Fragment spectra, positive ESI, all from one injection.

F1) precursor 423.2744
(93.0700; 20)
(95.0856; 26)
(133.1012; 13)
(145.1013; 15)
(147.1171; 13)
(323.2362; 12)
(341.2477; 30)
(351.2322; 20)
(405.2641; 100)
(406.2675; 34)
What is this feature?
C24H39O6+; most likely C24H38O6 as [M+H]+. No structure assigned. It comes off at 253 s.
Peak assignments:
  m/z 93.0700 C7H9+
  m/z 95.0856 C7H11+
  m/z 133.1012 C10H13+
  m/z 145.1013 C11H13+
  m/z 147.1171 C11H15+
  m/z 323.2362 C23H31O+
  m/z 341.2477 C23H33O2+
  m/z 351.2322 C24H31O2+
  m/z 405.2641 C24H37O5+

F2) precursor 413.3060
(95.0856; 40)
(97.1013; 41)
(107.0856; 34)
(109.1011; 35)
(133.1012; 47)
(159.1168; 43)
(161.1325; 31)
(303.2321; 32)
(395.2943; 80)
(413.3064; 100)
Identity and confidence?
The ion is C27H41O3+. Class: Steroids and steroid derivatives. It comes off at 254 s.
Peak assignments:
  m/z 95.0856 C7H11+
  m/z 97.1013 C7H13+
  m/z 107.0856 C8H11+
  m/z 109.1011 C8H13+
  m/z 133.1012 C10H13+
  m/z 159.1168 C12H15+
  m/z 161.1325 C12H17+
  m/z 303.2321 C20H31O2+
  m/z 395.2943 C27H39O2+
  m/z 413.3064 C27H41O3+ precursor

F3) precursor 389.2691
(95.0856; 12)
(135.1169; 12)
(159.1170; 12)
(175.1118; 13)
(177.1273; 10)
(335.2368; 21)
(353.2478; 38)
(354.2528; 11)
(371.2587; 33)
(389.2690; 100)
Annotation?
The ion is C24H37O4+. Class: Steroids and steroid derivatives. It comes off at 254 s.
Peak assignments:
  m/z 95.0856 C7H11+
  m/z 135.1169 C10H15+
  m/z 159.1170 C12H15+
  m/z 175.1118 C12H15O+
  m/z 177.1273 C12H17O+
  m/z 335.2368 C24H31O+
  m/z 353.2478 C24H33O2+
  m/z 371.2587 C24H35O3+
  m/z 389.2690 C24H37O4+ precursor

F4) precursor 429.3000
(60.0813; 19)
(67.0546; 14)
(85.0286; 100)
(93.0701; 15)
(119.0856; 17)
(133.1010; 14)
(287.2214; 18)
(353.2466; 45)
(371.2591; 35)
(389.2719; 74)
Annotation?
The ion is C27H41O4+. It comes off at 255 s.
Peak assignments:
  m/z 67.0546 C5H7+
  m/z 85.0286 C4H5O2+
  m/z 93.0701 C7H9+
  m/z 119.0856 C9H11+
  m/z 133.1010 C10H13+
  m/z 287.2214 C16H31O4+
  m/z 353.2466 C24H33O2+
  m/z 371.2591 C24H35O3+

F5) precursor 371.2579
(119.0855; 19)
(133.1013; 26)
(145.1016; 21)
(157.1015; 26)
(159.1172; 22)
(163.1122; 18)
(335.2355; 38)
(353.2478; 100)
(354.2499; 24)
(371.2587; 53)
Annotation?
The ion is C24H35O3+. Class: Steroids and steroid derivatives. It comes off at 255 s.
Peak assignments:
  m/z 119.0855 C9H11+
  m/z 133.1013 C10H13+
  m/z 145.1016 C11H13+
  m/z 157.1015 C12H13+
  m/z 159.1172 C12H15+
  m/z 163.1122 C11H15O+
  m/z 335.2355 C24H31O+
  m/z 353.2478 C24H33O2+
  m/z 371.2587 C24H35O3+ precursor

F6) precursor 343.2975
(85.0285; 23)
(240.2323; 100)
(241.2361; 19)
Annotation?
Lauramidopropyl betaine, CCCCCCCCCCCC(=O)NCCC[N+](C)(C)CC(=O)[O-] or a close isomer (C19H39N2O3, [M]+). Class: Carboxylic acids and derivatives. It comes off at 257 s.
Ranked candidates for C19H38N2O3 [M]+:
  Lauramidopropyl betaine, CCCCCCCCCCCC(=O)NCCC[N+](C)(C)CC(=O)[O-] (0.98)
  none of these (0.02)
Peak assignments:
  m/z 85.0285 C4H5O2+
  m/z 240.2323 C15H30NO+

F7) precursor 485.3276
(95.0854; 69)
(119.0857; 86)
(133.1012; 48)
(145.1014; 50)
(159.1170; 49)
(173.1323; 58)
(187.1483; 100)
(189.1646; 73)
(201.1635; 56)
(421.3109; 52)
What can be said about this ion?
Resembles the [M+H]+ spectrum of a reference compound (C=C(C)C1CCC2(C(=O)O)CCC3(C)C(CCC4C5(C)CCC(=O)C(C)(C)C5C(O)CC43C)C12, m/z 471.3469); the precursor differs by +O -H2. That gives C30H44O5 ([M+H]+). Suggests CH2 oxidized to a carbonyl. The formula is firmer than the structure. It comes off at 258 s.
Peak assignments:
  m/z 95.0854 C7H11+
  m/z 119.0857 C9H11+
  m/z 133.1012 C10H13+
  m/z 145.1014 C11H13+
  m/z 159.1170 C12H15+
  m/z 173.1323 C13H17+
  m/z 187.1483 C14H19+
  m/z 189.1646 C14H21+
  m/z 201.1635 C15H21+
  m/z 421.3109 C29H41O2+

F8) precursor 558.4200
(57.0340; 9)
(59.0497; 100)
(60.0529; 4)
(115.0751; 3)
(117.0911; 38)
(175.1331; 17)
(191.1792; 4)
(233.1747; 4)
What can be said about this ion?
Best structure, with high confidence: PPG (9), CC(O)COC(C)COC(C)COC(C)COC(C)COC(C)COC(C)COC(C)COC(C)CO (C27H56O10, [M+NH4]+). Class: Organooxygen compounds. It comes off at 258 s.
Ranked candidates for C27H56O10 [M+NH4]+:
  PPG (9), CC(O)COC(C)COC(C)COC(C)COC(C)COC(C)COC(C)COC(C)COC(C)CO (0.97)
  none of these (0.03)
Peak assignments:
  m/z 57.0340 C3H5O+
  m/z 59.0497 C3H7O+
  m/z 117.0911 C6H13O2+
  m/z 175.1331 C9H19O3+
  m/z 233.1747 C12H25O4+

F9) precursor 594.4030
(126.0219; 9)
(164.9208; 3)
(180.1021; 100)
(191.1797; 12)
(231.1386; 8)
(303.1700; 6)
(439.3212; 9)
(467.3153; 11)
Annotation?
The ion is C33H56NO8+. It comes off at 259 s.
Peak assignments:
  m/z 180.1021 C10H14NO2+
  m/z 191.1797 C14H23+
  m/z 231.1386 C15H19O2+
  m/z 467.3153 C30H43O4+

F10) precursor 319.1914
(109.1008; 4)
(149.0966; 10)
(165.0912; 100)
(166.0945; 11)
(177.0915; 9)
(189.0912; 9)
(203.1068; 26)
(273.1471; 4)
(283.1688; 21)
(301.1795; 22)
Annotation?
The ion is C19H27O4+. It comes off at 260 s.
Peak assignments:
  m/z 109.1008 C8H13+
  m/z 149.0966 C10H13O+
  m/z 165.0912 C10H13O2+
  m/z 177.0915 C11H13O2+
  m/z 189.0912 C12H13O2+
  m/z 203.1068 C13H15O2+
  m/z 273.1471 C17H21O3+
  m/z 283.1688 C19H23O2+
  m/z 301.1795 C19H25O3+

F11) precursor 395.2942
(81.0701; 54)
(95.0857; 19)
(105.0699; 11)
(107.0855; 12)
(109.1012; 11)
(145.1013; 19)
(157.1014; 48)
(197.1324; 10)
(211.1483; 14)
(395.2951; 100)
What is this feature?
The ion is C27H39O2+. Class: Steroids and steroid derivatives. It comes off at 260 s.
Peak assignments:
  m/z 81.0701 C6H9+
  m/z 95.0857 C7H11+
  m/z 105.0699 C8H9+
  m/z 107.0855 C8H11+
  m/z 109.1012 C8H13+
  m/z 145.1013 C11H13+
  m/z 157.1014 C12H13+
  m/z 197.1324 C15H17+
  m/z 211.1483 C16H19+
  m/z 395.2951 C27H39O2+ precursor

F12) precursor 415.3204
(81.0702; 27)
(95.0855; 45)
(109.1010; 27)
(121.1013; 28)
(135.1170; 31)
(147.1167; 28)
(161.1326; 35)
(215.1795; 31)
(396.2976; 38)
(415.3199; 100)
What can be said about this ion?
The ion is C27H43O3+. Class: Steroids and steroid derivatives. It comes off at 260 s.
Peak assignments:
  m/z 81.0702 C6H9+
  m/z 95.0855 C7H11+
  m/z 109.1010 C8H13+
  m/z 121.1013 C9H13+
  m/z 135.1170 C10H15+
  m/z 147.1167 C11H15+
  m/z 161.1326 C12H17+
  m/z 215.1795 C16H23+
  m/z 415.3199 C27H43O3+ precursor

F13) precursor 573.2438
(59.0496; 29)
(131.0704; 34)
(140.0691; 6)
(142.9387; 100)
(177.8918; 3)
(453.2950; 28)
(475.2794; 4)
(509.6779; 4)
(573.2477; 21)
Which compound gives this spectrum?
No confident match or formula. It comes off at 261 s.

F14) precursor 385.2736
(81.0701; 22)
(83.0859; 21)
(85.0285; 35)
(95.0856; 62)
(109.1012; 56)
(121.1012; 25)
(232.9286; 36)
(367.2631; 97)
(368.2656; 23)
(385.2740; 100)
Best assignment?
Ion formula probably C25H37O3+. It comes off at 264 s.
Peak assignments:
  m/z 81.0701 C6H9+
  m/z 83.0859 C6H11+
  m/z 85.0285 C4H5O2+
  m/z 95.0856 C7H11+
  m/z 109.1012 C8H13+
  m/z 121.1012 C9H13+
  m/z 367.2631 C25H35O2+
  m/z 385.2740 C25H37O3+ precursor

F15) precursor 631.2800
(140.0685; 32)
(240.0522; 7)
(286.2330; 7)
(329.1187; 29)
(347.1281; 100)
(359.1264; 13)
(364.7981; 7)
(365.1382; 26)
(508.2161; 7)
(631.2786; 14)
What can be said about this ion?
Not annotated. It comes off at 270 s.

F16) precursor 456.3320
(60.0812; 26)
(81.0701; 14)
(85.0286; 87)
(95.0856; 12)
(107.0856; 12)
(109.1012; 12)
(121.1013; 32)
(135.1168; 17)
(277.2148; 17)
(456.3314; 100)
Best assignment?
Fragments are those of a acylcarnitine. Mass fits CAR 18:2;O2, C25H45NO6, as [M+H]+. It comes off at 270 s.
Peak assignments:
  m/z 60.0812 C3H10N+
  m/z 81.0701 C6H9+
  m/z 85.0286 C4H5O2+
  m/z 95.0856 C7H11+
  m/z 107.0856 C8H11+
  m/z 109.1012 C8H13+
  m/z 121.1013 C9H13+
  m/z 135.1168 C10H15+
  m/z 277.2148 C18H29O2+
  m/z 456.3314 C25H46NO6+ precursor

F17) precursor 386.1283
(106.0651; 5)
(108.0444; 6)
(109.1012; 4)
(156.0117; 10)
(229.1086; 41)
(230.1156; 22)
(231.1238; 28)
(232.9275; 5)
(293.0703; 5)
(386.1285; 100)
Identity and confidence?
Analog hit: Sulfapyrazole | Cc1cc(NS(=O)(=O)c2ccc(N)cc2)n(-c2ccccc2)n1 | [M+H]+ | delta +57.0215 | +C2H3NO. That gives C18H19N5O3S ([M+H]+). The link is tentative. It comes off at 271 s.
Peak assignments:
  m/z 106.0651 C7H8N+
  m/z 108.0444 C6H6NO+
  m/z 156.0117 C6H6NO2S+
  m/z 229.1086 C12H13N4O+
  m/z 230.1156 C12H14N4O+•
  m/z 231.1238 C12H15N4O+
  m/z 293.0703 C12H13N4O3S+
  m/z 386.1285 C18H20N5O3S+ precursor

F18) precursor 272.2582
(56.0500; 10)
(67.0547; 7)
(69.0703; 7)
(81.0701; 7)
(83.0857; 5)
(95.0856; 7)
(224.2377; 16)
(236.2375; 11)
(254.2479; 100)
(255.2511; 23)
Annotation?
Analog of SPB 17:1;O2; mass difference -14.0157, -CH2. Ion C16H34NO2+, neutral C16H33NO2. Reads as one CH2 fewer (demethylated form or lower homolog). The link is tentative. It comes off at 273 s.
Peak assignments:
  m/z 56.0500 C3H6N+
  m/z 67.0547 C5H7+
  m/z 69.0703 C5H9+
  m/z 81.0701 C6H9+
  m/z 83.0857 C6H11+
  m/z 95.0856 C7H11+
  m/z 224.2377 C15H30N+
  m/z 236.2375 C16H30N+
  m/z 254.2479 C16H32NO+

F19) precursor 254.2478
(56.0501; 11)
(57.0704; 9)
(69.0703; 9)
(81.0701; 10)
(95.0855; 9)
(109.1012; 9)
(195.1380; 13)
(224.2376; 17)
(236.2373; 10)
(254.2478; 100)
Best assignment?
The ion is C16H32NO+. It comes off at 273 s.
Peak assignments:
  m/z 56.0501 C3H6N+
  m/z 57.0704 C4H9+
  m/z 69.0703 C5H9+
  m/z 81.0701 C6H9+
  m/z 95.0855 C7H11+
  m/z 109.1012 C8H13+
  m/z 224.2376 C15H30N+
  m/z 236.2373 C16H30N+
  m/z 254.2478 C16H32NO+ precursor

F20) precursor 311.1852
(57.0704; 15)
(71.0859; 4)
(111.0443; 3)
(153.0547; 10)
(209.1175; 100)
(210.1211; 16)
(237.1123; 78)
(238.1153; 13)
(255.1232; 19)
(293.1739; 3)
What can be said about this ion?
Ion formula probably C17H27O5+. It comes off at 274 s.
Peak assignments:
  m/z 57.0704 C4H9+
  m/z 153.0547 C8H9O3+
  m/z 209.1175 C12H17O3+
  m/z 237.1123 C13H17O4+
  m/z 255.1232 C13H19O5+

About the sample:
Organism or sample type: Mus musculus
Mass spectrometer: Q Exactive
Preparation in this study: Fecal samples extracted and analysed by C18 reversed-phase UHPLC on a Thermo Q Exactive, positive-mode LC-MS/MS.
Medium: high-fat diet
Strain: C57BL/6N
Method: C18 RP UHPLC, Q Exactive, positive mode
Treatment: sleep disruption
Latitude and longitude as deposited: 42.06 N, 87.67 W
Material: feces
Time: day 4 of sleep disruption
Study: ONR MouseStudy
Accession: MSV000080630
